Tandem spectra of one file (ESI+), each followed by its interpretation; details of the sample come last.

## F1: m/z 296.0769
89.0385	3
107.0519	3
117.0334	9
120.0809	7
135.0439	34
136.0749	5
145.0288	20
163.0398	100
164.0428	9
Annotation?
The ion is C13H14NO7+. Likely class: Carboxylic acids and derivatives. It comes off at 1.3 min.
Assigned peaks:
  117.0334: C8H5O+ (C5H9NO6 lost)
  120.0809: C8H10N+ (C5H4O7 lost)
  135.0439: C8H7O2+ (C5H7NO5 lost)
  145.0288: C9H5O2+ (C4H9NO5 lost)
  163.0398: C9H7O3+ (C4H7NO4 lost)

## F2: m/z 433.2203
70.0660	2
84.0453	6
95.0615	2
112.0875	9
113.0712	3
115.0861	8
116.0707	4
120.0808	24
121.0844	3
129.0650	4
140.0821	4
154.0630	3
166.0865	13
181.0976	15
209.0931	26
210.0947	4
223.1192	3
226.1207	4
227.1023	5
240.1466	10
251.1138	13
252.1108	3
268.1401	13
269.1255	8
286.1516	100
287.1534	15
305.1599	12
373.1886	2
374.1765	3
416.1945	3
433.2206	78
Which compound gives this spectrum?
C20H29N6O5+; most likely C20H28N6O5 as [M+H]+. No structure assigned. Likely class: Polypeptides. It comes off at 2.8 min.
Assigned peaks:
  84.0453: C4H6NO+
  112.0875: C5H10N3+
  115.0861: C5H11N2O+
  120.0808: C8H10N+
  166.0865: C9H12NO2+
  181.0976: C9H13N2O2+
  209.0931: C10H13N2O3+
  240.1466: C10H18N5O2+ (C10H11NO3 lost)
  251.1138: C11H15N4O3+ (C9H14N2O2 lost)
  268.1401: C11H18N5O3+ (C9H11NO2 lost)
  269.1255: C11H17N4O4+ (C9H12N2O lost)
  286.1516: C11H20N5O4+ (C9H9NO lost)
  433.2206: C20H29N6O5+ precursor
Possible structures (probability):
  N=C(N)NCCCC(NC(=O)C1CCC(=O)N1)C(=O)NC(Cc1ccccc1)C(=O)O as [M+H]+ (in silico) 0.14
  Glu-Arg-Phe, NC(N)=NCCCC(NC(=O)C(N)CCC(=O)O)C(=O)NC(Cc1ccccc1)C(=O)O as [M+H-H2O]+ 0.04
  none of these 0.82

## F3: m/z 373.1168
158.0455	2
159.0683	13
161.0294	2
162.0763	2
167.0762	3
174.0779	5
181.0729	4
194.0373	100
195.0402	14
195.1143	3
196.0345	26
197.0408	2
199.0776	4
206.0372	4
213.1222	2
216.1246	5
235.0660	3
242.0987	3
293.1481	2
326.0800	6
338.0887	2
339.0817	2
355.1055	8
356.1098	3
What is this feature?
C16H22ClN2O6+; most likely C16H21ClN2O6 as [M+H]+. No structure assigned. Likely class: Indoles and derivatives. It comes off at 0.8 min.
Assigned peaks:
  159.0683: C7H12ClN2+
  194.0373: C10H9ClNO+ (C6H13NO5 lost)
  216.1246: C10H18NO4+ (C6H4ClNO2 lost)
  326.0800: C15H17ClNO5+ (CH5NO lost)
  355.1055: C16H20ClN2O5+ (H2O lost)
Possible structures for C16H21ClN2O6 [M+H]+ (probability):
  O=C(CNCCc1c[nH]c2cc(Cl)c(O)cc12)C(O)C(O)C(O)CO (in silico) 0.14
  none of these 0.86

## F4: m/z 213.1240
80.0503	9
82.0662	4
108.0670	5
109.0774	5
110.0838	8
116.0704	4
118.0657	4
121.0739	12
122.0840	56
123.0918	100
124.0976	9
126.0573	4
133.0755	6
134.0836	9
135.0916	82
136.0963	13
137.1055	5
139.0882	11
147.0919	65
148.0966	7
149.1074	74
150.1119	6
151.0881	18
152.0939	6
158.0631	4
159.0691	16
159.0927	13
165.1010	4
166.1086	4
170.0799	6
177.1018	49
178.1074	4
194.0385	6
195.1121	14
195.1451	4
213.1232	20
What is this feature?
C10H17N2O3+; most likely C10H16N2O3 as [M+H]+. No structure assigned. Likely class: Diazines. It comes off at 0.7 min.
Assigned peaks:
  80.0503: C5H6N+ (C5H11NO3 lost)
  122.0840: C7H10N2+•
  123.0918: C7H11N2+ (C3H6O3 lost)
  133.0755: C8H9N2+ (C2H8O3 lost)
  135.0916: C8H11N2+ (C2H6O3 lost)
  147.0919: C9H11N2+ (CH6O3 lost)
  149.1074: C9H13N2+ (CH2O2 + H2O lost)
  159.0691: C10H9NO+•
  159.0927: C10H11N2+ (3 H2O lost)
  177.1018: C10H13N2O+ (2 H2O lost)
  213.1232: C10H17N2O3+ precursor
Possible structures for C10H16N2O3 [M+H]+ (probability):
  4-(5,6-dimethylpyrazin-2-yl)butane-1,2,3-triol, Cc1ncc(CC(O)C(O)CO)nc1C 0.13
  Cc1cnc(C)c(CC(O)C(O)CO)n1 (in silico) 0.06
  Cc1cnc(CC(O)C(O)CO)c(C)n1 (in silico) 0.03
  none of these 0.78

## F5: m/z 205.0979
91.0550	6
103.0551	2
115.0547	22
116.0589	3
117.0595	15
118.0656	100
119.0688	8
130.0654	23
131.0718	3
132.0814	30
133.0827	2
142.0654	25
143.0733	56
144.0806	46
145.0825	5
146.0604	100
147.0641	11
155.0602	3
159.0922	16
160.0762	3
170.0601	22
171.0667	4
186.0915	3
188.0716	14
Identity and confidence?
Tryptophan, C11H12N2O2, [M+H]+, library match (level 2). SMILES NC(Cc1c[nH]c2ccccc12)C(=O)O Regioisomers cannot be ruled out by MS2. (Indoles and derivatives). It comes off at 0.8 min.
Assigned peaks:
  91.0550: C7H7+ (C4H6N2O2 lost)
  115.0547: C9H7+ (C2H6N2O2 lost)
  118.0656: C8H8N+ (C3H5NO2 lost)
  130.0654: C9H8N+ indolylmethyl (quinolinium)
  132.0814: C9H10N+ (C2H3NO2 lost)
  142.0654: C10H8N+ (CH5NO2 lost)
  143.0733: C10H9N+•
  144.0806: C10H10N+ (CH3NO2 lost)
  146.0604: C9H8NO+ (C2H5NO lost)
  159.0922: C10H11N2+ tryptophan immonium
  170.0601: C11H8NO+ (H2O + NH3 lost)
  188.0716: C11H10NO2+ (NH3 lost)

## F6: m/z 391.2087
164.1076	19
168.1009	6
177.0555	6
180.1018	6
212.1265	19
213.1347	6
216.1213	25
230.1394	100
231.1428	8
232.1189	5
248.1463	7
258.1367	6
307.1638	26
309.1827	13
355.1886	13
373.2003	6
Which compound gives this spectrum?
C17H31N2O8+; most likely C17H30N2O8 as [M+H]+. No structure assigned. Likely class: Carboxylic acids and derivatives. It comes off at 1.2 min.
Assigned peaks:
  164.1076: C10H14NO+
  177.0555: C10H9O3+
  180.1018: C10H14NO2+
  230.1394: C11H20NO4+ (C6H11NO4 lost)
  232.1189: C10H18NO5+ (C7H13NO3 lost)
  309.1827: C16H25N2O4+ (CH6O4 lost)
  355.1886: C17H27N2O6+ (2 H2O lost)
Possible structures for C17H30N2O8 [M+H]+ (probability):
  CC(C)CC(NCC(=O)C(O)C(O)C(O)CO)C(=O)N1CCCC1C(=O)O (in silico) 0.12
  CCC(C)C(NCC(=O)C(O)C(O)C(O)CO)C(=O)N1CCCC1C(=O)O (in silico) 0.04
  none of these 0.84

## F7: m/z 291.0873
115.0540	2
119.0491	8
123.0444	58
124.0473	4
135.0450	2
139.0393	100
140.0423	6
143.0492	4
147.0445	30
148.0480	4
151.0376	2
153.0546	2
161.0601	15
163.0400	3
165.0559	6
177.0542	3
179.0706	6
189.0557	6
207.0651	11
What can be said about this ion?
epicatechin, C15H14O6, [M+H]+, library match (level 2). SMILES Oc1cc(O)c2c(c1)OC(c1ccc(O)c(O)c1)C(O)C2 The isomer 3`,4,4`,5,7-Pentahydroxyflavan (Oc1cc(O)c2c(c1)OC(c1ccc(O)c(O)c1)CC2O) fits about as well. Belongs to Flavonoids. It comes off at 1.7 min.
Assigned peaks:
  115.0540: C9H7+ (C6H8O6 lost)
  119.0491: C8H7O+ (C7H8O5 lost)
  123.0444: C7H7O2+ (C8H8O4 lost)
  135.0450: C8H7O2+ (C7H8O4 lost)
  139.0393: C7H7O3+ (C8H8O3 lost)
  143.0492: C10H7O+ (C5H8O5 lost)
  147.0445: C9H7O2+ (C6H8O4 lost)
  153.0546: C8H9O3+ (C7H6O3 lost)
  161.0601: C10H9O2+ (C5H6O4 lost)
  163.0400: C9H7O3+ (C6H8O3 lost)
  165.0559: C9H9O3+ (C6H6O3 lost)
  177.0542: C10H9O3+ (C5H6O3 lost)
  179.0706: C10H11O3+ (C5H4O3 lost)
  189.0557: C11H9O3+ (C4H6O3 lost)
  207.0651: C11H11O4+ (C4H4O2 lost)

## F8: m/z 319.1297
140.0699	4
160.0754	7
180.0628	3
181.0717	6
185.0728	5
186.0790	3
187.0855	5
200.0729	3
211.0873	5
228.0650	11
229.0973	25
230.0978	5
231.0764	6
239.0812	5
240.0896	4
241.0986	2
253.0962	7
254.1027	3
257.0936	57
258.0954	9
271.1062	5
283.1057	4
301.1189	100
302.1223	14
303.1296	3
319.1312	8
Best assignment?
C16H19N2O5+; most likely C16H18N2O5 as [M+H]+. No structure assigned. It comes off at 0.7 min.
Assigned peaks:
  160.0754: C10H10NO+ (C6H9NO4 lost)
  211.0873: C13H11N2O+ (C3H8O4 lost)
  229.0973: C13H13N2O2+ (C3H6O3 lost)
  231.0764: C12H11N2O3+ (C4H8O2 lost)
  239.0812: C14H11N2O2+ (C2H8O3 lost)
  257.0936: C14H13N2O3+ (C2H6O2 lost)
  301.1189: C16H17N2O4+ (H2O lost)
  319.1312: C16H19N2O5+ precursor

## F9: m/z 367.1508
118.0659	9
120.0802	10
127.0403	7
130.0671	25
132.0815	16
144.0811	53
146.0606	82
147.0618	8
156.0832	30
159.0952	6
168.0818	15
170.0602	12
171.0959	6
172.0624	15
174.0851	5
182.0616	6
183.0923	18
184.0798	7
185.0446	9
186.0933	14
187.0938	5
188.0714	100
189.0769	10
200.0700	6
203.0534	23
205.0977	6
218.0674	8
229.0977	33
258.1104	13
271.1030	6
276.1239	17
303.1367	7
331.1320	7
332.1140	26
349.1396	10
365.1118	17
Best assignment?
Level 3: C17H22N2O7 | [M+H]+ | 1-beta-D-Glucopyranosyl-L-tryptophan or isomer | OCC1OC(n2cc(CC(N)C(=O)O)c3ccccc32)C(O)C(O)C1O. Belongs to Nucleoside and nucleotide analogues. It comes off at 0.8 min.
Assigned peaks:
  118.0659: C8H8N+
  132.0815: C9H10N+
  144.0811: C10H10N+
  146.0606: C9H8NO+
  168.0818: C12H10N+ (C5H13NO7 lost)
  170.0602: C11H8NO+ (C6H15NO6 lost)
  182.0616: C12H8NO+ (C5H15NO6 lost)
  183.0923: C12H11N2+ (C5H12O7 lost)
  188.0714: C11H10NO2+ (C6H13NO5 lost)
  218.0674: C8H12NO6+ (C9H11NO lost)
  229.0977: C13H13N2O2+ (C4H10O5 lost)
  258.1104: C12H18O6+•
  276.1239: C15H18NO4+ (C2H5NO3 lost)
  332.1140: C17H18NO6+ (H2O + NH3 lost)

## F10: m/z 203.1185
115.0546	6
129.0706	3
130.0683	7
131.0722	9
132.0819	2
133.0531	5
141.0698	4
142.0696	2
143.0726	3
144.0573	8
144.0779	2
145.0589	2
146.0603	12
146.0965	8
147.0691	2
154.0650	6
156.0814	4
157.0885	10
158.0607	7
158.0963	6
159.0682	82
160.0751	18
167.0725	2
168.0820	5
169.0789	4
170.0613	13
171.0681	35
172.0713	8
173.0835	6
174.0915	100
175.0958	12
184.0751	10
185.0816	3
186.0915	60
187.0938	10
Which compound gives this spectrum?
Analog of Tetrahydroharmine (COc1ccc2c3c([nH]c2c1)C(C)NCC3); mass difference -14.0157, -CH2. (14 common, 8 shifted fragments) Formula C12H14N2O, [M+H]+. Most simply one CH2 fewer (demethylated form or lower homolog), position undetermined. The formula is firmer than the structure. It comes off at 0.5 min.
Assigned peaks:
  115.0546: C9H7+ (C3H8N2O lost)
  129.0706: C10H9+ (C2H6N2O lost)
  146.0603: C9H8NO+ (C3H7N lost)
  154.0650: C11H8N+ (CH7NO lost)
  156.0814: C11H10N+ (CH5NO lost)
  157.0885: C11H11N+•
  158.0607: C10H8NO+ (C2H7N lost)
  159.0682: C10H9NO+•
  168.0820: C12H10N+ (H2O + NH3 lost)
  171.0681: C11H9NO+•
  174.0915: C11H12NO+ (CH3N lost)
  186.0915: C12H12NO+ (NH3 lost)

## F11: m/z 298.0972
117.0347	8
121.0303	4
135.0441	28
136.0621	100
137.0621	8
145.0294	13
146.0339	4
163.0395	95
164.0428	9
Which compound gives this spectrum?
C11H15N5O3S, seen as [M+H]+; assigned to 5'-methylthioadenosine, CSCC1OC(n2cnc3c(N)ncnc32)C(O)C1O. Likely class: 5'-deoxyribonucleosides. It comes off at 1.1 min.
Assigned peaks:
  117.0347: C8H5O+ (C3H11N5O2S lost)
  135.0441: C8H7O2+ (C3H9N5OS lost)
  136.0621: C5H6N5+ protonated adenine
Possible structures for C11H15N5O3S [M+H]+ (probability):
  5'-methylthioadenosine, CSCC1OC(n2cnc3c(N)ncnc32)C(O)C1O 0.96
  none of these 0.04

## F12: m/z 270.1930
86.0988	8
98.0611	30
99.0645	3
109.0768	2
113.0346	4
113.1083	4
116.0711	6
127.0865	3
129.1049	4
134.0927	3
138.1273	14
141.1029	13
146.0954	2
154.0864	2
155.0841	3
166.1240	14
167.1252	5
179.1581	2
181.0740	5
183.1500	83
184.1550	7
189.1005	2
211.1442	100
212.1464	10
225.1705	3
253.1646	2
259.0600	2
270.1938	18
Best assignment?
C12H24N5O2+; most likely C12H23N5O2 as [M+H]+. No structure assigned. Likely class: Carboxylic acids and derivatives. It comes off at 0.7 min.
Assigned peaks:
  98.0611: C5H8NO+ (C7H16N4O lost)
  113.1083: C6H13N2+ (C6H11N3O2 lost)
  116.0711: C5H10NO2+ (C7H14N4 lost)
  138.1273: C9H16N+ (C3H8N4O2 lost)
  141.1029: C7H13N2O+ (C5H11N3O lost)
  166.1240: C10H16NO+ (C2H8N4O lost)
  183.1500: C10H19N2O+ (C2H5N3O lost)
  211.1442: C11H19N2O2+ (CH5N3 lost)
  270.1938: C12H24N5O2+ precursor
Possible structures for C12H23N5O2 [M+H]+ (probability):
  cyclo(L-Leu-Arg), CC(C)CC1NC(=O)C(CCCNC(=N)N)NC1=O 0.44
  CCC(C)C1NC(=O)C(CCCNC(=N)N)NC1=O (in silico) 0.07
  none of these 0.49

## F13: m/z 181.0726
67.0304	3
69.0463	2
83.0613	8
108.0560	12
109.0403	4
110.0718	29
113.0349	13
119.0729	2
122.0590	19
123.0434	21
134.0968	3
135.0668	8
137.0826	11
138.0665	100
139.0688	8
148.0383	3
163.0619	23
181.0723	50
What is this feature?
Neutral formula C7H8N4O2 ([M+H]+); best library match Theobromine, SMILES Cn1cnc2c1c(=O)[nH]c(=O)n2C. Belongs to Imidazopyrimidines. It comes off at 0.6 min.
Assigned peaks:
  83.0613: C4H7N2+ (C3H2N2O2 lost)
  108.0560: C5H6N3+ (C2H3NO2 lost)
  109.0403: C5H5N2O+ (C2H4N2O lost)
  110.0718: C5H8N3+ (C2HNO2 lost)
  113.0349: C4H5N2O2+ (C3H4N2 lost)
  122.0590: C5H6N4+•
  123.0434: C5H5N3O+•
  135.0668: C6H7N4+ (CH2O2 lost)
  137.0826: C6H9N4+ (CO2 lost)
  138.0665: C6H8N3O+ (HNCO lost)
  163.0619: C7H7N4O+ (H2O lost)
  181.0723: C7H9N4O2+ precursor

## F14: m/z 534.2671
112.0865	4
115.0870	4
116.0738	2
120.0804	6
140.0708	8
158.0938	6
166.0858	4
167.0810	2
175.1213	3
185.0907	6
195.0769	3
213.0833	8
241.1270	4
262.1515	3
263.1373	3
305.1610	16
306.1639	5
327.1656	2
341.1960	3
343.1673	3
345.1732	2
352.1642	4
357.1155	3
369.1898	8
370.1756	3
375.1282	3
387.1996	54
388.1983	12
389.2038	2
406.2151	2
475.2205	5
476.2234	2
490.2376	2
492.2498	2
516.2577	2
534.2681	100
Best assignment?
C24H36N7O7+; most likely C24H35N7O7 as [M+H]+. No structure assigned. It comes off at 2.9 min.
Assigned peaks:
  112.0865: C5H10N3+
  115.0870: C5H11N2O+
  120.0804: C8H10N+
  140.0708: C7H10NO2+
  158.0938: C6H12N3O2+
  185.0907: C6H11N5O2+•
  195.0769: C9H11N2O3+
  213.0833: C4H13N4O6+
  262.1515: C9H20N5O4+
  341.1960: C18H29O6+ (C6H7N7O lost)
  343.1673: C19H23N2O4+ (C5H13N5O3 lost)
  357.1155: C12H17N6O7+ (C12H19N lost)
  369.1898: C15H25N6O5+ (C9H11NO2 lost)
  387.1996: C15H27N6O6+ (C9H9NO lost)
  388.1983: C19H26N5O4+ (C5H10N2O3 lost)
  475.2205: C23H31N4O7+ (CH5N3 lost)
  534.2681: C24H36N7O7+ precursor
Possible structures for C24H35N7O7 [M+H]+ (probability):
  CC(O)C(NC(=O)C1CCC(=O)N1)C(=O)NC(CCCNC(=N)N)C(=O)NC(Cc1ccccc1)C(=O)O (in silico) 0.17
  none of these 0.83

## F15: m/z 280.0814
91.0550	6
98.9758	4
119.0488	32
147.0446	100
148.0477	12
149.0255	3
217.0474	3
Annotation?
The ion is C13H14NO6+. Likely class: Carboxylic acids and derivatives. It comes off at 2.2 min.
Assigned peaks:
  91.0550: C7H7+ (C6H7NO6 lost)
  119.0488: C8H7O+ (C5H7NO5 lost)
  147.0446: C9H7O2+ (C4H7NO4 lost)

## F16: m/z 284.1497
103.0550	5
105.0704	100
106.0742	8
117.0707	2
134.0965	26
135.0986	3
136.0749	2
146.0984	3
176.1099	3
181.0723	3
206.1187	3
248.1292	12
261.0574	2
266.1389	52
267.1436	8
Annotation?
C14H22NO5+; most likely C14H21NO5 as [M+H]+. No structure assigned. It comes off at 0.6 min.
Assigned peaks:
  103.0550: C8H7+ (C6H15NO5 lost)
  105.0704: C8H9+ (C6H13NO5 lost)
  134.0965: C9H12N+ (C5H10O5 lost)
  248.1292: C14H18NO3+ (2 H2O lost)
  266.1389: C14H20NO4+ (H2O lost)
Possible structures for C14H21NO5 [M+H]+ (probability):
  3,4,5,6-tetrahydroxy-2-(2-phenylethylamino)hexanal, O=CC(NCCc1ccccc1)C(O)C(O)C(O)CO 0.14
  OCC1OC(O)(CNCCc2ccccc2)C(O)C1O (in silico) 0.05
  OC1COC(O)(CNCCc2ccccc2)C(O)C1O (in silico) 0.05
  OCC1(O)OC(CNCCc2ccccc2)C(O)C1O 0.03
  none of these 0.73

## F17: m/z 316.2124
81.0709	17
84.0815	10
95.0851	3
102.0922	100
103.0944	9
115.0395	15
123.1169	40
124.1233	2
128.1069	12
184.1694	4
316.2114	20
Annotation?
C16H30NO5+; most likely C16H29NO5 as [M+H]+. No structure assigned. Likely class: Fatty Acyls. It comes off at 2.5 min.
Assigned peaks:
  81.0709: C6H9+
  84.0815: C5H10N+
  102.0922: C5H12NO+
  115.0395: C5H7O3+
  123.1169: C9H15+ (C7H15NO5 lost)
  128.1069: C7H14NO+ (C9H16O4 lost)
  316.2114: C16H30NO5+ precursor
Possible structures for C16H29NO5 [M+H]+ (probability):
  COC(=O)CCC(=O)OCCN1C(C)(C)CC(O)CC1(C)C 0.11
  CC1(C)CC(OC(=O)CCCC(=O)O)CC(C)(C)N1CCO (in silico) 0.03
  COC(=O)CCC(=O)OC1CC(C)(C)N(CCO)C(C)(C)C1 (in silico) 0.03
  none of these 0.83

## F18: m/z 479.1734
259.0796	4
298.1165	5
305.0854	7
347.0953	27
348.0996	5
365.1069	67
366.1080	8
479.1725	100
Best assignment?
C18H32NaO13+; most likely C18H32O13 as [M+Na]+. No structure assigned. It comes off at 1.3 min.
Assigned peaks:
  259.0796: C9H16NaO7+
  305.0854: C10H18NaO9+ (C8H14O4 lost)
  347.0953: C12H20NaO10+ (C6H12O3 lost)
  365.1069: C12H22NaO11+ (C6H10O2 lost)
  479.1725: C18H32NaO13+ precursor
Possible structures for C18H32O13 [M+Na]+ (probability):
  CC(C)CC(OC1OC(COC2OC(CO)C(O)C(O)C2O)C(O)C(O)C1O)C(=O)O (in silico) 0.09
  CC1OC(OC2C(O)C(CO)OC(O)C2OC2OC(CO)C(O)C(O)C2O)CCC1O 0.04
  none of these 0.87

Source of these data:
Source given for the study: food fermentation metagenome
Mass spectrometer: maXis
Preparation in this study: Standard ethanol extraction; C18 reversed-phase UHPLC; Bruker maXis Impact QTOF, positive mode data-dependent MS/MS.
Extract: ethanol
Method: C18 UHPLC, positive mode, maXis Impact
Material: chocolate almond-pressed juice
Beverage type: plant
Dataset: GFOP - Food - Beverage - plate28 beverage
